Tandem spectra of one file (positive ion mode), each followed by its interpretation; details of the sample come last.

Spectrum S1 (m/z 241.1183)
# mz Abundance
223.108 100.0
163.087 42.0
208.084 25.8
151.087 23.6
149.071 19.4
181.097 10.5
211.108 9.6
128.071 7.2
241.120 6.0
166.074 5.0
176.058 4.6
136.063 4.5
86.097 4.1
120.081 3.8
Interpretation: C11H17N2O4+; most likely C11H16N2O4 as [M+H]+. No structure assigned. Class: Benzene and substituted derivatives. It comes off at 160 s.
Peak formulas, by exact mass: 86.097: C5H12N+ | 128.071: C6H10NO2+ | 149.071: C8H9N2O+ (loss of C3H8O3) | 151.087: C8H11N2O+ (loss of C3H6O3) | 163.087: C9H11N2O+ (loss of C2H6O3) | 181.097: C9H13N2O2+ (loss of C2H4O2) | 208.084: C10H12N2O3+• | 211.108: C10H15N2O3+ (loss of CH2O) | 223.108: C11H15N2O3+ (loss of H2O) | 241.120: C11H17N2O4+ (precursor)

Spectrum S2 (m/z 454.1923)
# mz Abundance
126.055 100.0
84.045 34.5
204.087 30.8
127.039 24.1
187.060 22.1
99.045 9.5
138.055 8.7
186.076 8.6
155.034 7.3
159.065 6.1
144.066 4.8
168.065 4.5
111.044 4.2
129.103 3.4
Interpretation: Ion formula C18H32NO12+; adduct and structure open. Class: Organooxygen compounds. It comes off at 154 s.
Peak formulas, by exact mass: 84.045: C4H6NO+ | 99.045: C5H7O2+ | 111.044: C6H7O2+ | 126.055: C6H8NO2+ | 127.039: C6H7O3+ | 138.055: C7H8NO2+ | 144.066: C6H10NO3+ | 155.034: C7H7O4+ | 159.065: C7H11O4+ | 168.065: C8H10NO3+ | 186.076: C8H12NO4+ | 187.060: C8H11O5+ | 204.087: C8H14NO5+

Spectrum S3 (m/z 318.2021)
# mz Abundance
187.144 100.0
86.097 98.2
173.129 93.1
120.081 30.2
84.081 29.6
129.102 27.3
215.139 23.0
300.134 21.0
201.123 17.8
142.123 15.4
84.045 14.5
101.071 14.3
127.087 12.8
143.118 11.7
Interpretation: C14H28N3O5+; most likely C14H27N3O5 as [M+H]+. No structure assigned. It comes off at 187 s.
Peak formulas, by exact mass: 84.045: C4H6NO+ | 84.081: C5H10N+ | 86.097: C5H12N+ | 101.071: C4H9N2O+ | 120.081: C8H10N+ | 127.087: C6H11N2O+ | 129.102: C6H13N2O+ | 142.123: C8H16NO+ | 143.118: C7H15N2O+ | 173.129: C8H17N2O2+ | 187.144: C9H19N2O2+ | 201.123: C9H17N2O3+ | 215.139: C10H19N2O3+

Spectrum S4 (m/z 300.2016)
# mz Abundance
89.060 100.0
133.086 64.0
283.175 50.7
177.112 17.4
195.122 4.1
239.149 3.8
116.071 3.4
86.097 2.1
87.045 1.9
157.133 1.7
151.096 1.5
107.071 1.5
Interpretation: [M+NH4]+ of C12H26O7: Hexaethylene glycol, OCCOCCOCCOCCOCCOCCO. Class: Organooxygen compounds. It comes off at 177 s.
Peak formulas, by exact mass: 89.060: C4H9O2+ (piece *CCOCCO) | 195.122: C8H19O5+ (piece *OCCOCCOCCOCCO) | 283.175: C12H27O7+ (loss of NH3)
Structure candidates for C12H26O7 [M+NH4]+, most likely first: Hexaethylene glycol, OCCOCCOCCOCCOCCOCCO 95% | none of these 5%

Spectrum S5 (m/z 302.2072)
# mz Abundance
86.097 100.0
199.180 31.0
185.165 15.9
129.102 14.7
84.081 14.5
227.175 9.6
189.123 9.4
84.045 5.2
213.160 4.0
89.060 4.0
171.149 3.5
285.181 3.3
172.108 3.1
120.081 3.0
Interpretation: C14H28N3O4+; most likely C14H27N3O4 as [M+H]+. No structure assigned. Class: Polypeptides. It comes off at 180 s.
Peak formulas, by exact mass: 84.045: C4H6NO+ | 84.081: C5H10N+ | 86.097: C5H12N+ | 129.102: C6H13N2O+ | 185.165: C10H21N2O+ | 189.123: C8H17N2O3+ | 199.180: C11H23N2O+ | 227.175: C12H23N2O2+ (loss of C2H5NO2)

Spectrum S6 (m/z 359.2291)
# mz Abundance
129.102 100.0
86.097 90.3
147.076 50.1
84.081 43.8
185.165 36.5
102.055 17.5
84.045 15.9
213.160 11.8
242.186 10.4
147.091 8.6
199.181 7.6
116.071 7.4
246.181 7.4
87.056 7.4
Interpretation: C16H31N4O5+; most likely C16H30N4O5 as [M+H]+. No structure assigned. Class: Polypeptides. It comes off at 160 s.
Peak formulas, by exact mass: 84.045: C4H6NO+ | 84.081: C5H10N+ | 86.097: C5H12N+ | 87.056: C3H7N2O+ | 102.055: C4H8NO2+ | 116.071: C5H10NO2+ | 129.102: C6H13N2O+ | 147.076: C5H11N2O3+ | 147.091: C9H11N2+ | 185.165: C10H21N2O+ | 199.181: C11H23N2O+ | 213.160: C11H21N2O2+ | 242.186: C12H24N3O2+ | 246.181: C11H24N3O3+

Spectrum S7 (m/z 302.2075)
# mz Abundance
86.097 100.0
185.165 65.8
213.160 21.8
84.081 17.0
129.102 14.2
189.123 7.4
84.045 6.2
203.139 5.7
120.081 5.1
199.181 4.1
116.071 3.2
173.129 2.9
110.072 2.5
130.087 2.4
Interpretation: C14H28N3O4+; most likely C14H27N3O4 as [M+H]+. No structure assigned. Class: Polypeptides. It comes off at 187 s.
Peak formulas, by exact mass: 84.045: C4H6NO+ | 84.081: C5H10N+ | 86.097: C5H12N+ | 120.081: C8H10N+ | 129.102: C6H13N2O+ | 185.165: C10H21N2O+ | 189.123: C8H17N2O3+ | 199.181: C11H23N2O+ | 203.139: C9H19N2O3+ (loss of C5H9NO) | 213.160: C11H21N2O2+ (loss of C3H7NO2)

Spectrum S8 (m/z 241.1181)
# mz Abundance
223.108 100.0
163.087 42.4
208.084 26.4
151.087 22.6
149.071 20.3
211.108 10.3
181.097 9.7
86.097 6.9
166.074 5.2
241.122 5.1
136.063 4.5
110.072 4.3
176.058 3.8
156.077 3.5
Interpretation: C11H17N2O4+; most likely C11H16N2O4 as [M+H]+. No structure assigned. Class: Benzene and substituted derivatives. It comes off at 181 s.
Peak formulas, by exact mass: 86.097: C5H12N+ | 149.071: C8H9N2O+ (loss of C3H8O3) | 151.087: C8H11N2O+ (loss of C3H6O3) | 163.087: C9H11N2O+ (loss of C2H6O3) | 181.097: C9H13N2O2+ (loss of C2H4O2) | 208.084: C10H12N2O3+• | 211.108: C10H15N2O3+ (loss of CH2O) | 223.108: C11H15N2O3+ (loss of H2O)

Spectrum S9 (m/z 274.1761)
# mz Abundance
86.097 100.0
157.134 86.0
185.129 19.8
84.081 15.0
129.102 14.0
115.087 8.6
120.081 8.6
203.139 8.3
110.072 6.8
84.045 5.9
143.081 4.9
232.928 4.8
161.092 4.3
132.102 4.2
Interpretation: C12H24N3O4+; most likely C12H23N3O4 as [M+H]+. No structure assigned. Class: Polypeptides. It comes off at 156 s.
Peak formulas, by exact mass: 84.045: C4H6NO+ | 84.081: C5H10N+ | 86.097: C5H12N+ | 110.072: C5H8N3+ | 115.087: C5H11N2O+ | 120.081: C8H10N+ | 129.102: C6H13N2O+ | 132.102: C6H14NO2+ | 143.081: C6H11N2O2+ | 157.134: C8H17N2O+ | 161.092: C6H13N2O3+ | 185.129: C9H17N2O2+ (loss of C3H7NO2) | 203.139: C9H19N2O3+ (loss of C3H5NO)
Structure candidates for C12H23N3O4 [M+H]+, most likely first: Leu-Ala-Ala, CC(C)CC(N)C(=O)NC(C)C(=O)NC(C)C(=O)O 16% | Ile-Ala-Ala, CCC(C)C(N)C(=O)NC(C)C(=O)NC(C)C(=O)O 15% | none of these 69%

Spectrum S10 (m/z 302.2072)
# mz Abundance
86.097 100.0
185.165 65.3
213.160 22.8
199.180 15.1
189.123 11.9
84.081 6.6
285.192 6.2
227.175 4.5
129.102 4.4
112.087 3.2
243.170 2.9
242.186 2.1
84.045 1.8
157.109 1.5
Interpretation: C14H28N3O4+; most likely C14H27N3O4 as [M+H]+. No structure assigned. Class: Polypeptides. It comes off at 147 s.
Peak formulas, by exact mass: 84.081: C5H10N+ | 86.097: C5H12N+ | 129.102: C6H13N2O+ | 185.165: C10H21N2O+ | 189.123: C8H17N2O3+ | 199.180: C11H23N2O+ | 213.160: C11H21N2O2+ (loss of C3H7NO2) | 227.175: C12H23N2O2+ (loss of C2H5NO2)

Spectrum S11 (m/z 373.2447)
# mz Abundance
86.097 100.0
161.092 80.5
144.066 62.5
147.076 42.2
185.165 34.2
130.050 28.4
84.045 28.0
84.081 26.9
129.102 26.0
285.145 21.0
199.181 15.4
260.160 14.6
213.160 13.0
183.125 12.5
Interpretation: C17H33N4O5+; most likely C17H32N4O5 as [M+H]+. No structure assigned. It comes off at 165 s.
Peak formulas, by exact mass: 84.045: C4H6NO+ | 84.081: C5H10N+ | 86.097: C5H12N+ | 129.102: C6H13N2O+ | 130.050: C5H8NO3+ | 144.066: C6H10NO3+ | 147.076: C5H11N2O3+ | 161.092: C6H13N2O3+ | 183.125: C8H15N4O+ | 185.165: C10H21N2O+ | 199.181: C11H23N2O+ | 213.160: C11H21N2O2+ | 260.160: C11H22N3O4+ | 285.145: C13H21N2O5+ (loss of C4H12N2)

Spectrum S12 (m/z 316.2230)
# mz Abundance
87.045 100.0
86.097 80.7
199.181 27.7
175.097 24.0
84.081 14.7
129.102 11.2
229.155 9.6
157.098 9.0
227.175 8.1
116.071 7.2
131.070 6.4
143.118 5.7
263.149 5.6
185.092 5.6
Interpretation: C15H30N3O4+; most likely C15H29N3O4 as [M+H]+. No structure assigned. It comes off at 168 s.
Peak formulas, by exact mass: 84.081: C5H10N+ | 86.097: C5H12N+ | 87.045: C4H7O2+ | 116.071: C5H10NO2+ | 129.102: C6H13N2O+ | 131.070: C6H11O3+ | 143.118: C7H15N2O+ | 157.098: C7H13N2O2+ | 175.097: C8H15O4+ | 185.092: C8H13N2O3+ | 199.181: C11H23N2O+ | 227.175: C12H23N2O2+ (loss of C3H7NO2) | 229.155: C11H21N2O3+ (loss of C4H9NO)
Structure candidates for C15H29N3O4 [M+H]+, most likely first: Ile-Ala-Ile, CCC(C)C(N)C(=O)NC(C)C(=O)NC(C(=O)O)C(C)CC 5% | Ile-Ile-Ala, CCC(C)C(N)C(=O)NC(C(=O)NC(C)C(=O)O)C(C)CC 4% | Leu-Ala-Ile, CCC(C)C(NC(=O)C(C)NC(=O)C(N)CC(C)C)C(=O)O 4% | Ile-Leu-Ala, CCC(C)C(N)C(=O)NC(CC(C)C)C(=O)NC(C)C(=O)O 4% | none of these 83%

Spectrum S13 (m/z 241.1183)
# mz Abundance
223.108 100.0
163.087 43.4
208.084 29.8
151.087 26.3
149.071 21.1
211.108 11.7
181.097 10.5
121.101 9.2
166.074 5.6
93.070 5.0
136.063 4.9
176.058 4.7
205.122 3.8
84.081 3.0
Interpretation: Ion formula C11H17N2O4+; adduct and structure open. It comes off at 193 s.
Peak formulas, by exact mass: 93.070: C7H9+ | 149.071: C8H9N2O+ (loss of C3H8O3) | 151.087: C8H11N2O+ (loss of C3H6O3) | 163.087: C9H11N2O+ (loss of C2H6O3) | 181.097: C9H13N2O2+ (loss of C2H4O2) | 208.084: C10H12N2O3+• | 211.108: C10H15N2O3+ (loss of CH2O) | 223.108: C11H15N2O3+ (loss of H2O)

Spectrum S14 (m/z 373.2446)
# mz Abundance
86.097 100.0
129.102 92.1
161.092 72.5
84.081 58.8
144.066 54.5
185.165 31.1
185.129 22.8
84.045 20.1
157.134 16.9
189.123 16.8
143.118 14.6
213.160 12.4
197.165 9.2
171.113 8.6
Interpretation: C17H33N4O5+; most likely C17H32N4O5 as [M+H]+. No structure assigned. It comes off at 183 s.
Peak formulas, by exact mass: 84.045: C4H6NO+ | 84.081: C5H10N+ | 86.097: C5H12N+ | 129.102: C6H13N2O+ | 143.118: C7H15N2O+ | 144.066: C6H10NO3+ | 157.134: C8H17N2O+ | 161.092: C6H13N2O3+ | 171.113: C8H15N2O2+ | 185.129: C9H17N2O2+ | 185.165: C10H21N2O+ | 189.123: C8H17N2O3+ | 197.165: C11H21N2O+ | 213.160: C11H21N2O2+

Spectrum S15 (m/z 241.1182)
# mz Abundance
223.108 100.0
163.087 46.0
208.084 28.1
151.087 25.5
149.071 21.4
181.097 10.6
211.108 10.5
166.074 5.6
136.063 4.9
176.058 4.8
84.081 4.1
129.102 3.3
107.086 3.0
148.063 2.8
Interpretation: C11H17N2O4+; most likely C11H16N2O4 as [M+H]+. No structure assigned. It comes off at 152 s.
Peak formulas, by exact mass: 84.081: C5H10N+ | 149.071: C8H9N2O+ (loss of C3H8O3) | 151.087: C8H11N2O+ (loss of C3H6O3) | 163.087: C9H11N2O+ (loss of C2H6O3) | 181.097: C9H13N2O2+ (loss of C2H4O2) | 208.084: C10H12N2O3+• | 211.108: C10H15N2O3+ (loss of CH2O) | 223.108: C11H15N2O3+ (loss of H2O)

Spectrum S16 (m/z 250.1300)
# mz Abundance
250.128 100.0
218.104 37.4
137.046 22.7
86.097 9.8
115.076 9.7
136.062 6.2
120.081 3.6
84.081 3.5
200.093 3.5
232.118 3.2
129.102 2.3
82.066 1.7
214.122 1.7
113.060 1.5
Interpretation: Not annotated. It comes off at 188 s.

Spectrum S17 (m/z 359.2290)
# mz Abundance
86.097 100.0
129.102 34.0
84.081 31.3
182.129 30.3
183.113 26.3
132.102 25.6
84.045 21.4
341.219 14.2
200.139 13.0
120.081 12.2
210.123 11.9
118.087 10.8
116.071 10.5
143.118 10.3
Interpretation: C16H31N4O5+; most likely C16H30N4O5 as [M+H]+. No structure assigned. It comes off at 185 s.
Peak formulas, by exact mass: 84.045: C4H6NO+ | 84.081: C5H10N+ | 86.097: C5H12N+ | 116.071: C5H10NO2+ | 118.087: C5H12NO2+ | 120.081: C8H10N+ | 129.102: C6H13N2O+ | 132.102: C6H14NO2+ | 143.118: C7H15N2O+ | 182.129: C9H16N3O+ | 183.113: C9H15N2O2+ | 200.139: C9H18N3O2+ | 210.123: C10H16N3O2+ | 341.219: C16H29N4O4+ (loss of H2O)

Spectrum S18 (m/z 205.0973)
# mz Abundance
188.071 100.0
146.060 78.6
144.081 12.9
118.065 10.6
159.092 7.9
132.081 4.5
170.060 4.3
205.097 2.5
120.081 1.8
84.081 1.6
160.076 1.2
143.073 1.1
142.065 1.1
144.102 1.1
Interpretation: Neutral formula C11H12N2O2 ([M+H]+); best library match Tryptophan, SMILES NC(Cc1c[nH]c2ccccc12)C(=O)O. Ambiguous: O=C(O)CNCc1c[nH]c2ccccc12 fits too. (Indoles and derivatives). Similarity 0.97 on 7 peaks. It comes off at 156 s.
Peak formulas, by exact mass: 118.065: C8H8N+ (loss of C3H5NO2) | 132.081: C9H10N+ (loss of C2H3NO2) | 142.065: C10H8N+ (loss of CH5NO2) | 144.081: C10H10N+ (loss of CH3NO2) | 146.060: C9H8NO+ (loss of C2H5NO) | 159.092: C10H11N2+ (loss of CH2O2) | 160.076: C10H10NO+ (loss of CH3NO) | 170.060: C11H8NO+ (loss of H2O + NH3) | 188.071: C11H10NO2+ (loss of NH3) | 205.097: C11H13N2O2+ (precursor)

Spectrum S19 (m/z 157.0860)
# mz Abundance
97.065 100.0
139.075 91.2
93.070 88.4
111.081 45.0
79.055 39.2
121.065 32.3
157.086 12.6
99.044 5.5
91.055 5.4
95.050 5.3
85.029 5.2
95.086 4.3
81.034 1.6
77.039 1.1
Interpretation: Ion formula C8H13O3+; adduct and structure open. It comes off at 161 s.
Peak formulas, by exact mass: 79.055: C6H7+ (loss of C2H6O3) | 85.029: C4H5O2+ (loss of C4H8O) | 91.055: C7H7+ (loss of CH6O3) | 93.070: C7H9+ (loss of CH2O2 + H2O) | 95.050: C6H7O+ (loss of C2H6O2) | 95.086: C7H11+ (loss of CH2O3) | 97.065: C6H9O+ (loss of C2H4O2) | 99.044: C5H7O2+ (loss of C3H6O) | 111.081: C7H11O+ (loss of CH2O2) | 121.065: C8H9O+ (loss of 2 H2O) | 139.075: C8H11O2+ (loss of H2O) | 157.086: C8H13O3+ (precursor)

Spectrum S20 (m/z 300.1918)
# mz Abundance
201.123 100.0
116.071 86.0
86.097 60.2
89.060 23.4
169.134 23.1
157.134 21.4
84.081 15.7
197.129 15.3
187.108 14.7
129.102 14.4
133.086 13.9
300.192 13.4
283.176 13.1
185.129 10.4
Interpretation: C14H26N3O4+; most likely C14H25N3O4 as [M+H]+. No structure assigned. It comes off at 151 s.
Peak formulas, by exact mass: 84.081: C5H10N+ | 86.097: C5H12N+ | 116.071: C5H10NO2+ | 129.102: C6H13N2O+ | 157.134: C8H17N2O+ | 169.134: C9H17N2O+ | 185.129: C9H17N2O2+ | 187.108: C8H15N2O3+ | 197.129: C10H17N2O2+ | 201.123: C9H17N2O3+ (loss of C5H9NO) | 300.192: C14H26N3O4+ (precursor)

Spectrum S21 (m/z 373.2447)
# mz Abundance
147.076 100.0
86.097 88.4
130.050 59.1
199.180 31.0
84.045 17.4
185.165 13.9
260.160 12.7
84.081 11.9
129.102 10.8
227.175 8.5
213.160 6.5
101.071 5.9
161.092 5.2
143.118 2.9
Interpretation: C17H33N4O5+; most likely C17H32N4O5 as [M+H]+. No structure assigned. It comes off at 159 s.
Peak formulas, by exact mass: 84.045: C4H6NO+ | 84.081: C5H10N+ | 86.097: C5H12N+ | 101.071: C4H9N2O+ | 129.102: C6H13N2O+ | 130.050: C5H8NO3+ | 147.076: C5H11N2O3+ | 161.092: C6H13N2O3+ | 185.165: C10H21N2O+ | 199.180: C11H23N2O+ | 213.160: C11H21N2O2+ | 227.175: C12H23N2O2+ | 260.160: C11H22N3O4+

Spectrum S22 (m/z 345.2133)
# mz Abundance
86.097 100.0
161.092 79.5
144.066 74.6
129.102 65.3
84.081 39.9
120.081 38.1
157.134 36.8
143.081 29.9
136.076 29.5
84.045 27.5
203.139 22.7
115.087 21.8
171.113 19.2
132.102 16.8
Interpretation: C15H29N4O5+; most likely C15H28N4O5 as [M+H]+. No structure assigned. It comes off at 163 s.
Peak formulas, by exact mass: 84.045: C4H6NO+ | 84.081: C5H10N+ | 86.097: C5H12N+ | 115.087: C5H11N2O+ | 120.081: C8H10N+ | 129.102: C6H13N2O+ | 132.102: C6H14NO2+ | 136.076: C8H10NO+ | 143.081: C6H11N2O2+ | 144.066: C6H10NO3+ | 157.134: C8H17N2O+ | 161.092: C6H13N2O3+ | 171.113: C8H15N2O2+ | 203.139: C9H19N2O3+

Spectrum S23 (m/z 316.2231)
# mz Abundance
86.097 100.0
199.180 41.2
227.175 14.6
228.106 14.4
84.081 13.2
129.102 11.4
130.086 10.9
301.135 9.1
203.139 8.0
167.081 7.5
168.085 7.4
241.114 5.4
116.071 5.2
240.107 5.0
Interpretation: C15H30N3O4+; most likely C15H29N3O4 as [M+H]+. No structure assigned. It comes off at 194 s.
Peak formulas, by exact mass: 84.081: C5H10N+ | 86.097: C5H12N+ | 116.071: C5H10NO2+ | 129.102: C6H13N2O+ | 130.086: C6H12NO2+ | 167.081: C8H11N2O2+ | 199.180: C11H23N2O+ | 203.139: C9H19N2O3+ | 227.175: C12H23N2O2+ (loss of C3H7NO2)

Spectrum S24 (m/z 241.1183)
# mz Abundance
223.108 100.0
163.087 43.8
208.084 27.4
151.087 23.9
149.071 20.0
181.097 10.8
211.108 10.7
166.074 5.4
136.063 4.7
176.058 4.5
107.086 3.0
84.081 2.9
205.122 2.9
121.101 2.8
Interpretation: Ion formula C11H17N2O4+; adduct and structure open. It comes off at 187 s.
Peak formulas, by exact mass: 149.071: C8H9N2O+ (loss of C3H8O3) | 151.087: C8H11N2O+ (loss of C3H6O3) | 163.087: C9H11N2O+ (loss of C2H6O3) | 181.097: C9H13N2O2+ (loss of C2H4O2) | 208.084: C10H12N2O3+• | 211.108: C10H15N2O3+ (loss of CH2O) | 223.108: C11H15N2O3+ (loss of H2O)

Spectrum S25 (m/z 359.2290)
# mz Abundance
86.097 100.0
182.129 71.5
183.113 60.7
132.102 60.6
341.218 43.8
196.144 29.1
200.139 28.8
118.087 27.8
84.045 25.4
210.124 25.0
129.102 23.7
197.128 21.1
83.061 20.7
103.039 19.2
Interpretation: C16H31N4O5+; most likely C16H30N4O5 as [M+H]+. No structure assigned. It comes off at 192 s.
Peak formulas, by exact mass: 83.061: C4H7N2+ | 84.045: C4H6NO+ | 86.097: C5H12N+ | 103.039: C4H7O3+ | 118.087: C5H12NO2+ | 129.102: C6H13N2O+ | 132.102: C6H14NO2+ | 182.129: C9H16N3O+ | 183.113: C9H15N2O2+ | 196.144: C10H18N3O+ | 197.128: C10H17N2O2+ | 200.139: C9H18N3O2+ | 210.124: C10H16N3O2+ | 341.218: C16H29N4O4+ (loss of H2O)

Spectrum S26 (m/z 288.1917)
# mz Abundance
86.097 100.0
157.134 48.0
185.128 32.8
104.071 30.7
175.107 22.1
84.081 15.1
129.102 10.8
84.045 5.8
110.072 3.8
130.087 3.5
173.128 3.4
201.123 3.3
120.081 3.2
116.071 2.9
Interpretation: C13H26N3O4+; most likely C13H25N3O4 as [M+H]+. No structure assigned. Class: Polypeptides. It comes off at 180 s.
Peak formulas, by exact mass: 84.045: C4H6NO+ | 84.081: C5H10N+ | 86.097: C5H12N+ | 104.071: C4H10NO2+ | 129.102: C6H13N2O+ | 157.134: C8H17N2O+ | 175.107: C7H15N2O3+ | 185.128: C9H17N2O2+

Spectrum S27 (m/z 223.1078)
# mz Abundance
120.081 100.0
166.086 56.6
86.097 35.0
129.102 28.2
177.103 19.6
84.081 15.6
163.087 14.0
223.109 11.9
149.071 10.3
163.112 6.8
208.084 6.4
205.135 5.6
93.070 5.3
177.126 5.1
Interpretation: Ion formula C11H15N2O3+; adduct and structure open. Class: Carboxylic acids and derivatives. It comes off at 153 s.
Peak formulas, by exact mass: 84.081: C5H10N+ | 86.097: C5H12N+ | 93.070: C7H9+ | 120.081: C8H10N+ | 149.071: C8H9N2O+ (loss of C3H6O2) | 163.087: C9H11N2O+ (loss of C2H4O2) | 166.086: C9H12NO2+ (loss of C2H3NO) | 177.103: C10H13N2O+ (loss of CH2O2) | 223.109: C11H15N2O3+ (precursor)

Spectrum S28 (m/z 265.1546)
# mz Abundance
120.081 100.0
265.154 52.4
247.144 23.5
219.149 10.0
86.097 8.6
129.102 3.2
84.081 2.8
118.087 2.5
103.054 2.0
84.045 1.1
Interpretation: C14H21N2O3+; most likely C14H20N2O3 as [M+H]+. No structure assigned. Class: Carboxylic acids and derivatives. It comes off at 182 s.
Peak formulas, by exact mass: 86.097: C5H12N+ | 120.081: C8H10N+ | 219.149: C13H19N2O+ (loss of CH2O2) | 247.144: C14H19N2O2+ (loss of H2O) | 265.154: C14H21N2O3+ (precursor)

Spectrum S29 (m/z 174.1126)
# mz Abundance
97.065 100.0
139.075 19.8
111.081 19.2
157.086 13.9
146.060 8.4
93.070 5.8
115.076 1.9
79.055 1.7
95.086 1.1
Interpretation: C8H16NO3+; most likely C8H12O3 as [M+NH4]+. No structure assigned. It comes off at 170 s.
Peak formulas, by exact mass: 93.070: C7H9+ (loss of CH7NO3) | 97.065: C6H9O+ (loss of C2H7NO2) | 111.081: C7H11O+ (loss of CH5NO2) | 139.075: C8H11O2+ (loss of H2O + NH3) | 157.086: C8H13O3+ (loss of NH3)

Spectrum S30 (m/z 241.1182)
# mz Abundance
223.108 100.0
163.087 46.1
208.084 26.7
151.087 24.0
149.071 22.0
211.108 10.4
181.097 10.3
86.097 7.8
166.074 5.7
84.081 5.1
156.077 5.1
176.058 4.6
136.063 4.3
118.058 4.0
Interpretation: C11H17N2O4+; most likely C11H16N2O4 as [M+H]+. No structure assigned. Class: Benzene and substituted derivatives. It comes off at 166 s.
Peak formulas, by exact mass: 84.081: C5H10N+ | 86.097: C5H12N+ | 149.071: C8H9N2O+ (loss of C3H8O3) | 151.087: C8H11N2O+ (loss of C3H6O3) | 163.087: C9H11N2O+ (loss of C2H6O3) | 181.097: C9H13N2O2+ (loss of C2H4O2) | 208.084: C10H12N2O3+• | 211.108: C10H15N2O3+ (loss of CH2O) | 223.108: C11H15N2O3+ (loss of H2O)

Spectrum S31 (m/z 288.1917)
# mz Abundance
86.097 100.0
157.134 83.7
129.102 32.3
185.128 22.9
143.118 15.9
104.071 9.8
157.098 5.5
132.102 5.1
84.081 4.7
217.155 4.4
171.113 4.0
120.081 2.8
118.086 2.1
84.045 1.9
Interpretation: C13H26N3O4+; most likely C13H25N3O4 as [M+H]+. No structure assigned. Class: Polypeptides. It comes off at 189 s.
Peak formulas, by exact mass: 84.081: C5H10N+ | 86.097: C5H12N+ | 104.071: C4H10NO2+ | 129.102: C6H13N2O+ | 132.102: C6H14NO2+ | 143.118: C7H15N2O+ | 157.098: C7H13N2O2+ | 157.134: C8H17N2O+ | 171.113: C8H15N2O2+ | 185.128: C9H17N2O2+ | 217.155: C10H21N2O3+ (loss of C3H5NO)

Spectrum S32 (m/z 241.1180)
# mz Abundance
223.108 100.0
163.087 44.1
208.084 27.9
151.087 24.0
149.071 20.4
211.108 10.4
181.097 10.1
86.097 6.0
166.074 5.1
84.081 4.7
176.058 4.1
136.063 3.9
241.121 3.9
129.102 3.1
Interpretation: C11H17N2O4+; most likely C11H16N2O4 as [M+H]+. No structure assigned. Class: Benzene and substituted derivatives. It comes off at 175 s.
Peak formulas, by exact mass: 84.081: C5H10N+ | 86.097: C5H12N+ | 149.071: C8H9N2O+ (loss of C3H8O3) | 151.087: C8H11N2O+ (loss of C3H6O3) | 163.087: C9H11N2O+ (loss of C2H6O3) | 181.097: C9H13N2O2+ (loss of C2H4O2) | 208.084: C10H12N2O3+• | 211.108: C10H15N2O3+ (loss of CH2O) | 223.108: C11H15N2O3+ (loss of H2O) | 241.121: C11H17N2O4+ (precursor)

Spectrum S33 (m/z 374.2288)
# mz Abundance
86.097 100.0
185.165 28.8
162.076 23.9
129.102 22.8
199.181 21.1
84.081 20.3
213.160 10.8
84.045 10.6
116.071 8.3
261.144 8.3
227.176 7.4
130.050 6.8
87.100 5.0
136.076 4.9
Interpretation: C17H32N3O6+; most likely C17H31N3O6 as [M+H]+. No structure assigned. It comes off at 189 s.
Peak formulas, by exact mass: 84.045: C4H6NO+ | 84.081: C5H10N+ | 86.097: C5H12N+ | 116.071: C5H10NO2+ | 129.102: C6H13N2O+ | 130.050: C5H8NO3+ | 136.076: C8H10NO+ | 162.076: C6H12NO4+ | 185.165: C10H21N2O+ | 199.181: C11H23N2O+ | 213.160: C11H21N2O2+ | 227.176: C12H23N2O2+ | 261.144: C11H21N2O5+
Structure candidates for C17H31N3O6 [M+H]+, most likely first: Ile-Ile-Glu, CCC(C)C(N)C(=O)NC(C(=O)NC(CCC(=O)O)C(=O)O)C(C)CC 15% | Leu-Leu-Glu, CC(C)CC(N)C(=O)NC(CC(C)C)C(=O)NC(CCC(=O)O)C(=O)O 10% | Ile-Leu-Glu, CCC(C)C(N)C(=O)NC(CC(C)C)C(=O)NC(CCC(=O)O)C(=O)O 7% | Leu-Ile-Glu, CCC(C)C(NC(=O)C(N)CC(C)C)C(=O)NC(CCC(=O)O)C(=O)O 5% | none of these 63%

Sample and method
Source given for the study: environmental samples
Acquired on: Q Exactive
Sample: extract: PPL solid-phase extraction; material: seawater dissolved organic matter
Study: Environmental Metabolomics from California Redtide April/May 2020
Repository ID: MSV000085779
